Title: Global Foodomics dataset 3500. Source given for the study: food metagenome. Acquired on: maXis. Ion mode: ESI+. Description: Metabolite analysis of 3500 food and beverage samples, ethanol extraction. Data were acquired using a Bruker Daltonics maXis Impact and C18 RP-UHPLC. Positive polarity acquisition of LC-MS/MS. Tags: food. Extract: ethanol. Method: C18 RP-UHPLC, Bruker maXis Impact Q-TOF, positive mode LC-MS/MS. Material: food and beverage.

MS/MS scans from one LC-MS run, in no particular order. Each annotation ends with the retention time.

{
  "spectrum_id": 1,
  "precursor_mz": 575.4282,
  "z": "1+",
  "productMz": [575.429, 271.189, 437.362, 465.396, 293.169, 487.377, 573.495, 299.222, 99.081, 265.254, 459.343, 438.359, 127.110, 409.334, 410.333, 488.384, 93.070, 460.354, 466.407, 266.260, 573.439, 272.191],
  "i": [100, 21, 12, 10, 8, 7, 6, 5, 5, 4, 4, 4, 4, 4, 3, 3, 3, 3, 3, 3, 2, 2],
  "assignment": ["C33H60NaO6+ (precursor)", "C15H27O4+", "C27H49O4+", "", "", "C31H51O4+ loss of C2H9NaO2", "", "C17H31O4+", "C6H11O+", "", "C27H48NaO4+", "", "", "", "", "", "C7H9+", "", "", "", "", ""]
}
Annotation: C33H60NaO6+; most likely C33H60O6 as [M+Na]+. No structure assigned. Likely class: Glycerolipids. tR 676 s.

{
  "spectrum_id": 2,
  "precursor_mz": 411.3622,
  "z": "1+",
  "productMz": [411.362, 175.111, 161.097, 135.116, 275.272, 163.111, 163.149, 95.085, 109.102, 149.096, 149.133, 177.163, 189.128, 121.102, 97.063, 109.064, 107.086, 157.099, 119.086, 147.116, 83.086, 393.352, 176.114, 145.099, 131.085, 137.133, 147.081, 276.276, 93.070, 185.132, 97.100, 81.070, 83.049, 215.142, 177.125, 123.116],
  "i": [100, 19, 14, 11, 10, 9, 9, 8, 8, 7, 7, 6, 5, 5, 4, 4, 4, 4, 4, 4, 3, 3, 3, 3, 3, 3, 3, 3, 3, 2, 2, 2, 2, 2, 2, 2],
  "assignment": ["C29H47O+ (precursor)", "C12H15O+", "", "C10H15+", "C20H35+", "C11H15O+", "", "C7H11+", "C8H13+", "C10H13O+", "C11H17+", "C13H21+", "", "", "", "C7H9O+", "C8H11+", "", "C9H11+", "C11H15+", "C6H11+", "C29H45+ loss of H2O", "", "", "C10H11+", "", "", "", "C7H9+", "C14H17+", "C7H13+", "C6H9+", "C5H7O+", "C15H19O+", "", "C9H15+"]
}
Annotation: Composition C29H47O+; not identified further. Likely class: Steroids and steroid derivatives. tR 664 s.
Candidates for C29H46O [M+H]+, with the chance of each: Stigmasta-4,6-dien-3-one, CCC(CCC(C)C1CCC2C3C=CC4=CC(=O)CCC4(C)C3CCC12C)C(C)C 36% | Stigmasta-3,5-dien-7-one, CCC(CCC(C)C1CCC2C3C(=O)C=C4C=CCCC4(C)C3CCC12C)C(C)C 6% | other 58%

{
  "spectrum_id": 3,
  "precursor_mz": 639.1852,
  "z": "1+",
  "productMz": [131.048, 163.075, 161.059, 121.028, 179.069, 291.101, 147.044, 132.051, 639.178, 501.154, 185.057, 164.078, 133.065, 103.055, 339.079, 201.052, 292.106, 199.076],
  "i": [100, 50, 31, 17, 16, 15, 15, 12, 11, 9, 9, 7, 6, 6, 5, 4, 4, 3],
  "assignment": ["C9H7O+", "C10H11O2+", "C10H9O2+", "C7H5O2+", "C10H11O3+", "C19H15O3+", "C9H7O2+", "", "C34H32NaO11+ (precursor)", "C29H25O8+", "C10H10NaO2+", "", "C9H9O+", "C8H7+", "", "C10H10NaO3+", "", ""]
}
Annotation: C34H32NaO11+; most likely C34H32O11 as [M+Na]+. No structure assigned. Likely class: Furanoid lignans. tR 349 s.
Candidates for C34H32O11 [M+Na]+, with the chance of each: COc1cc(C(O)C(COC(=O)c2ccc(O)cc2)Oc2ccc(C=CCOC(=O)c3ccc(O)cc3)cc2OC)ccc1O (in silico) 16% | COc1ccc(C(O)C(COC(=O)c2ccc(O)cc2)Oc2ccc(C=CCOC(=O)c3ccc(O)cc3)cc2OC)cc1O (in silico) 8% | other 76%

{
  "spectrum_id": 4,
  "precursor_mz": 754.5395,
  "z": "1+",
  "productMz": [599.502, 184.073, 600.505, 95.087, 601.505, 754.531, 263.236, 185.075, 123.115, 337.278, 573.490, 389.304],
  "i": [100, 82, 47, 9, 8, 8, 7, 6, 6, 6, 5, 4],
  "assignment": ["C39H67O4+", "C5H15NO4P+", "", "", "", "C42H77NO8P+ (precursor)", "C18H31O+", "", "", "", "", ""]
}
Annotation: Level 3: PC 34:4 | C42H76NO8P | [M+H]+. tR 513 s.

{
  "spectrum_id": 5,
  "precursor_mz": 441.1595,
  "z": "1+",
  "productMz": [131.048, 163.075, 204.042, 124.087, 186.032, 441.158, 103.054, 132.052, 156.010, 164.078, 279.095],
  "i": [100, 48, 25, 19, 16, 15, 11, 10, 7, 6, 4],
  "assignment": ["C9H7O+", "C10H11O2+", "", "C6H10N3+", "C6H8N3O2S+", "C22H25N4O4S+ (precursor)", "C8H7+", "", "", "", "C17H15N2S+"]
}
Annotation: C22H25N4O4S+; most likely C22H24N4O4S as [M+H]+. No structure assigned. Likely class: Benzene and substituted derivatives. tR 317 s.
Candidates for C22H24N4O4S [M+H]+, with the chance of each: COc1cc(C=CCNc2ccc(S(=O)(=O)Nc3nc(C)cc(C)n3)cc2)ccc1O (in silico) 21% | other 79%

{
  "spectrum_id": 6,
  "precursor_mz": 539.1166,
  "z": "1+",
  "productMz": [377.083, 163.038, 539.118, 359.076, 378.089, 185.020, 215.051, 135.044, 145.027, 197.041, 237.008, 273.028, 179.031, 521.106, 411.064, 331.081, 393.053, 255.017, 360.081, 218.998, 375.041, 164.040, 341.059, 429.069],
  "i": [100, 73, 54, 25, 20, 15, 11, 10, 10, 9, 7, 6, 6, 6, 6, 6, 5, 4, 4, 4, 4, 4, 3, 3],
  "assignment": ["C16H18NaO9+", "C9H7O3+", "C25H24NaO12+ (precursor)", "C18H15O8+", "", "C9H6NaO3+", "C7H12NaO6+", "C8H7O2+", "C9H5O2+", "C7H10NaO5+", "", "", "C7H8NaO4+", "C25H22NaO11+ loss of H2O", "", "C17H15O7+", "", "", "", "", "", "", "", ""]
}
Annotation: Formula C25H24O12, ion [M+Na]+. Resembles 3,4-di-O-caffeoylquinic acid (O=C(C=Cc1ccc(O)c(O)c1)OC1CC(O)(C(=O)O)CC(O)C1OC(=O)C=Cc1ccc(O)c(O)c1) but not peak for peak; possibly an isomer. The spectrum does not separate it from Isochlorogenic acid A (O=C(C=Cc1ccc(O)c(O)c1)OC1CC(O)(C(=O)O)CC(OC(=O)C=Cc2ccc(O)c(O)c2)C1O). Compound class: Organic oxygen compounds > Organooxygen compounds. tR 237 s.

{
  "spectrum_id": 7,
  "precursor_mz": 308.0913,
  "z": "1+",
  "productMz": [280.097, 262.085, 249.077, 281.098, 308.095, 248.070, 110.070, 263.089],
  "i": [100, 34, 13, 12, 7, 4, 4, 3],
  "assignment": ["C17H14NO3+ loss of CO", "C17H12NO2+ loss of CH2O2", "C16H11NO2+•", "", "", "C16H10NO2+ loss of C2H4O2", "", ""]
}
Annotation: Composition C18H14NO4+; not identified further. tR 288 s.

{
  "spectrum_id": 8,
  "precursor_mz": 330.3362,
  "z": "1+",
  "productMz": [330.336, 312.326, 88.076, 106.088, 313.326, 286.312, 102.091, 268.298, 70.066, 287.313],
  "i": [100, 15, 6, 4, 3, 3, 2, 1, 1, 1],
  "assignment": ["C20H44NO2+ (precursor)", "C20H42NO+ loss of H2O", "", "", "", "", "", "C18H38N+ loss of C2H6O2", "", ""]
}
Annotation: Composition C20H44NO2+; not identified further. Likely class: Fatty Acyls. tR 425 s.

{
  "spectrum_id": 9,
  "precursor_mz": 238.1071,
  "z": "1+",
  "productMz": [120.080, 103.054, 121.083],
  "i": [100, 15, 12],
  "assignment": ["C8H10N+ phenylalanine immonium", "C8H7+", ""]
}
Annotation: [M+H]+ of C12H15NO4: N-lactoyl-phenylalanine, CC(O)C(=O)NC(Cc1ccccc1)C(=O)O. Likely class: Carboxylic acids and derivatives. tR 216 s.
Candidates for C12H15NO4 [M+H]+, with the chance of each: N-lactoyl-phenylalanine, CC(O)C(=O)NC(Cc1ccccc1)C(=O)O 93% | other 7%

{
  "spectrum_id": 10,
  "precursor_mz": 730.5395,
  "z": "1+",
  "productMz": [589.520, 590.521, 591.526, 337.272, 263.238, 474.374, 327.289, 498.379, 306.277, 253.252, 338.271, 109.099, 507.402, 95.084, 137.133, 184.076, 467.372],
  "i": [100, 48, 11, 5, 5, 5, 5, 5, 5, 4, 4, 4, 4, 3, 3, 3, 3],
  "assignment": ["", "", "", "C21H37O3+", "", "", "C20H39O3+", "", "C20H36NO+", "C17H33O+", "", "", "", "", "", "", ""]
}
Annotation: Level 3: PE 35:2 | C40H76NO8P | [M+H]+. Sum composition; the individual chains are not resolved. tR 641 s.

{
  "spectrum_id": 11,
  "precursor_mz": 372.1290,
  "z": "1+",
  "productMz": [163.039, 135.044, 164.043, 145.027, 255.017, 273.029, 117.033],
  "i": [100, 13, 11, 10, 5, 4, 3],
  "assignment": ["C9H7O3+", "C8H7O2+", "", "C9H5O2+", "", "", ""]
}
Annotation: C16H22NO9+; most likely C16H18O9 as [M+NH4]+. No structure assigned. Likely class: Cinnamic acids and derivatives. tR 130 s.

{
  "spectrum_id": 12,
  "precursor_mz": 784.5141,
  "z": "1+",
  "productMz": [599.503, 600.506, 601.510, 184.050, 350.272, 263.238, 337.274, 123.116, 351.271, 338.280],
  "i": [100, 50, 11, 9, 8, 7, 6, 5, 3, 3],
  "assignment": ["C39H67O4+", "", "", "", "", "", "C21H37O3+", "C9H15+", "", ""]
}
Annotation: [M+H]+ of PS 36:4, C42H74NO10P (rule-based lipid annotation). tR 406 s.

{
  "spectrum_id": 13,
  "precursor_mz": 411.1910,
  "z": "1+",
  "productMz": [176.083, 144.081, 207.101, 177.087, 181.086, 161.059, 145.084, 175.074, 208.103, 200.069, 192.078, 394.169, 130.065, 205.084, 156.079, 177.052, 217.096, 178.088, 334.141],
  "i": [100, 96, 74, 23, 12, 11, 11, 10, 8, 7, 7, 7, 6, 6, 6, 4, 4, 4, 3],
  "assignment": ["C11H12O2+•", "C10H10N+", "C12H15O3+", "", "C10H13O3+", "C10H9O2+", "", "C11H11O2+", "", "C12H10NO2+", "", "", "C9H8N+", "", "", "", "C12H13N2O2+", "", ""]
}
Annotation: Composition C23H27N2O5+; not identified further. tR 270 s.

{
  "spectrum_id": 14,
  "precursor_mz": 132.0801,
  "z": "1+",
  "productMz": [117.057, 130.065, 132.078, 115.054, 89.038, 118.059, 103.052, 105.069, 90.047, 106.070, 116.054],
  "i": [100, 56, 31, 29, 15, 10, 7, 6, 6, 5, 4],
  "assignment": ["C8H7N+•", "", "", "C9H7+ loss of NH3", "C7H5+ loss of C2H5N", "", "", "C8H9+ loss of HCN", "", "", ""]
}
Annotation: Composition C9H10N+; not identified further. May be an in-source fragment. tR 55 s.

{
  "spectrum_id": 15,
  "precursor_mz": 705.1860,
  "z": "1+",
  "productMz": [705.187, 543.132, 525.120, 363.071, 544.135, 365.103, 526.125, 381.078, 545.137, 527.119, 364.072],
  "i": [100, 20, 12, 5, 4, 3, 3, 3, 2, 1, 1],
  "assignment": ["C27H38NaO20+ (precursor)", "", "C21H26NaO14+", "C17H15O9+", "", "C12H22NaO11+", "", "C15H18NaO10+", "", "C17H28NaO17+", ""]
}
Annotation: C27H38NaO20+; most likely C27H38O20 as [M+Na]+. No structure assigned. tR 16 s.
